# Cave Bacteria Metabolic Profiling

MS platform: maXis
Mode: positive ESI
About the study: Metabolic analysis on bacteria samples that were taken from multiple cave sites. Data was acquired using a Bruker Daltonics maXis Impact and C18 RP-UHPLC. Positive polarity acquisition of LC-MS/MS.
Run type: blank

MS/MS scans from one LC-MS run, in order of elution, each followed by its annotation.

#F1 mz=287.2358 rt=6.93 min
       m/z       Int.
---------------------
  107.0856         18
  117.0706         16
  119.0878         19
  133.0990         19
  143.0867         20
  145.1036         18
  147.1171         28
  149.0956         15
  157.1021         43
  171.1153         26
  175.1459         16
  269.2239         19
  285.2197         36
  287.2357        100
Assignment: Ion formula C20H31O+; adduct and structure open.
Annotated peaks: m/z 107.0856 C8H11+; m/z 117.0706 C9H9+; m/z 143.0867 C11H11+; m/z 147.1171 C11H15+; m/z 149.0956 C10H13O+; m/z 157.1021 C12H13+; m/z 171.1153 C13H15+; m/z 269.2239 C20H29+; m/z 287.2357 C20H31O+ precursor

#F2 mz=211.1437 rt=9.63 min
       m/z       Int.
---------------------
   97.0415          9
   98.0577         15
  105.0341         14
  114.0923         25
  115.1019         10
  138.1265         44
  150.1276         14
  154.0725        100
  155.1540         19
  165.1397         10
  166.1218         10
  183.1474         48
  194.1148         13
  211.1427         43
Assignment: Ion formula C11H19N2O2+; adduct and structure open. Likely class: Carboxylic acids and derivatives.
Possible structures for C11H18N2O2 [M+H]+ (probability): Cyclo(proline-leucine), CC(C)CC1NC(=O)C2CCCN2C1=O 0.24; CCCCC1NC(=O)C2CCCN2C1=O 0.05; none of these 0.71
Annotated peaks: m/z 97.0415 C4H5N2O+; m/z 105.0341 C7H5O+; m/z 114.0923 C6H12NO+; m/z 138.1265 C9H16N+; m/z 150.1276 C10H16N+; m/z 155.1540 C9H19N2+; m/z 165.1397 C10H17N2+; m/z 166.1218 C10H16NO+; m/z 183.1474 C10H19N2O+; m/z 211.1427 C11H19N2O2+ precursor
